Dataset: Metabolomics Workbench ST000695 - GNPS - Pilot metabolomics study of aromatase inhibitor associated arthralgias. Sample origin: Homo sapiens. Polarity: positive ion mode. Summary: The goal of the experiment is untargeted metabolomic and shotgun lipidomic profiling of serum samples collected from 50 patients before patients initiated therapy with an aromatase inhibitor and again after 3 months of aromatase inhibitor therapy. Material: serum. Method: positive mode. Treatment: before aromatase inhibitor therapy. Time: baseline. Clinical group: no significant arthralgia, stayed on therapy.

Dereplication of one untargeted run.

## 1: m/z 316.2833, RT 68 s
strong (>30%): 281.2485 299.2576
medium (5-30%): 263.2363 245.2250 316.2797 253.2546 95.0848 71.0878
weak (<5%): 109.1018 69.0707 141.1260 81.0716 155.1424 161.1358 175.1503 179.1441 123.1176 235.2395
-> Likely formula C18H34O3 ([M+NH4]+, ion C18H38NO3+). Likely class: Fatty Acyls.
Structure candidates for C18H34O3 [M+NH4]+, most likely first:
10-Oxooctadecanoic acid, CCCCCCCCC(=O)CCCCCCCCC(=O)O (0.19)
FA 18:1+1O, CCCCCCCCC1OC1CCCCCCCC(=O)O (0.13)
9-Oxooctadecanoic acid, CCCCCCCCCC(=O)CCCCCCCC(=O)O (0.10)
8-oxo-octadecanoic acid, CCCCCCCCCCC(=O)CCCCCCC(=O)O (0.03)
12-Oxooctadecanoic acid, CCCCCCC(=O)CCCCCCCCCCC(=O)O (0.03)
not listed (0.52)
Annotated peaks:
69.0707 C5H9+
95.0848 C7H11+
109.1018 C8H13+
155.1424 C10H19O+
245.2250 C18H29+ loss of H9NO3
253.2546 C17H33O+ loss of CH5NO2
263.2363 C18H31O+ loss of 2 H2O + NH3
281.2485 C18H33O2+ loss of H2O + NH3
299.2576 C18H35O3+ loss of NH3

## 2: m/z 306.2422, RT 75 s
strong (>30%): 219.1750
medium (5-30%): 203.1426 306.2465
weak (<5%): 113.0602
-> Ion formula C19H32NO2+; adduct and structure open. Likely class: Benzene and substituted derivatives.
Annotated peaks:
203.1426 C14H19O+
219.1750 C15H23O+ loss of C4H9NO
306.2465 C19H32NO2+ precursor

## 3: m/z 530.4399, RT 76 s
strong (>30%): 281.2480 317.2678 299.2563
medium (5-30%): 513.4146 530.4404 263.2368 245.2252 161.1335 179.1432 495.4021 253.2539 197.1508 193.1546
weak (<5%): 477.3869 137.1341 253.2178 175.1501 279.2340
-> Likely formula C30H56O6 ([M+NH4]+, ion C30H60NO6+).
Annotated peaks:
161.1335 C12H17+
179.1432 C12H19O+
245.2252 C18H29+
253.2539 C17H33O+
263.2368 C18H31O+
281.2480 C18H33O2+
299.2563 C18H35O3+
317.2678 C18H37O4+
495.4021 C30H55O5+ loss of H2O + NH3
513.4146 C30H57O6+ loss of NH3
530.4404 C30H60NO6+ precursor

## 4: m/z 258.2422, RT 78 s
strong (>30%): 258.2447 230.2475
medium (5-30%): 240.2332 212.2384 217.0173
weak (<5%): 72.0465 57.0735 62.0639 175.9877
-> Likely formula C15H31NO2 ([M+H]+, ion C15H32NO2+).
Annotated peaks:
212.2384 C14H30N+ loss of CH2O2
230.2475 C14H32NO+ loss of CO
240.2332 C15H30NO+ loss of H2O
258.2447 C15H32NO2+ precursor

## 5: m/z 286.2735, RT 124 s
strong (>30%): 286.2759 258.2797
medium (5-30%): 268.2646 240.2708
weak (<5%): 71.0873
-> Likely formula C17H35NO2 ([M+H]+, ion C17H36NO2+).
Annotated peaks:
258.2797 C16H36NO+ loss of CO
268.2646 C17H34NO+ loss of H2O
286.2759 C17H36NO2+ precursor

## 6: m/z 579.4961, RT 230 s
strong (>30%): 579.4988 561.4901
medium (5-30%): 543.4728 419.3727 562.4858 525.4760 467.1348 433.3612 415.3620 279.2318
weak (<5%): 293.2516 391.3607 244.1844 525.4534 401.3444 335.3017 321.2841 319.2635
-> Ion formula C36H67O5+; adduct and structure open.
Annotated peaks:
279.2318 C18H31O2+
419.3727 C24H51O5+
561.4901 C36H65O4+ loss of H2O
579.4988 C36H67O5+ precursor

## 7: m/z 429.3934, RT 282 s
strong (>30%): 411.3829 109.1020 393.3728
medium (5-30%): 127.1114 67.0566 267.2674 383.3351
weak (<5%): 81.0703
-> Likely formula C26H52O4 ([M+H]+, ion C26H53O4+). Likely class: Fatty Acyls.
Annotated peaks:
109.1020 C8H13+
127.1114 C8H15O+
267.2674 C18H35O+
393.3728 C26H49O2+ loss of 2 H2O
411.3829 C26H51O3+ loss of H2O

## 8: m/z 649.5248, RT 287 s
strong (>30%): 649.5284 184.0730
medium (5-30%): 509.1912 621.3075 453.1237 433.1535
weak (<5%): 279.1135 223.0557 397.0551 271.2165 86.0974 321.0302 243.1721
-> SM 30:0;O2, C35H73N2O6P, [M+H]+; sphingomyelin by its class-specific fragments. Sum composition; the individual chains are not resolved.
Annotated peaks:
184.0730 C5H15NO4P+
271.2165 C18H27N2+
649.5284 C35H74N2O6P+ precursor

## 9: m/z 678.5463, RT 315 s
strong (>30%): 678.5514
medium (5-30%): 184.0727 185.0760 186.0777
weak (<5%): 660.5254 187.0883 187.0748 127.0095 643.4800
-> ether phosphatidylcholine; PC O-29:0; C37H76NO7P; [M+H]+.
Annotated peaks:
184.0727 C5H15NO4P+
678.5514 C37H77NO7P+ precursor

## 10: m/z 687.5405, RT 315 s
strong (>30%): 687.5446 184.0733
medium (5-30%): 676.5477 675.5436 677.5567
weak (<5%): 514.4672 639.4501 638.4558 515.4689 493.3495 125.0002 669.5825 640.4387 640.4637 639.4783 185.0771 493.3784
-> Level 3: SM 33:2;O2 | C38H75N2O6P | [M+H]+. Only the total of carbons and double bonds is known.
Annotated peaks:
184.0733 C5H15NO4P+
687.5446 C38H76N2O6P+ precursor

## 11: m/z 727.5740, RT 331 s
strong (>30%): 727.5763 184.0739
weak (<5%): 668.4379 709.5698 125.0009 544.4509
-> Lipid: SM 36:3;O2 (C41H79N2O6P, [M+H]+). Only the total of carbons and double bonds is known.
Annotated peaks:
184.0739 C5H15NO4P+
709.5698 C41H78N2O5P+ loss of H2O
727.5763 C41H80N2O6P+ precursor

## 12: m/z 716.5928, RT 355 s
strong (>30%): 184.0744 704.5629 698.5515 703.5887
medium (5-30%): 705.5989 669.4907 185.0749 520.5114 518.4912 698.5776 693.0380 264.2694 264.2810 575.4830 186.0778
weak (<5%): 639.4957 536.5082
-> Unassigned.
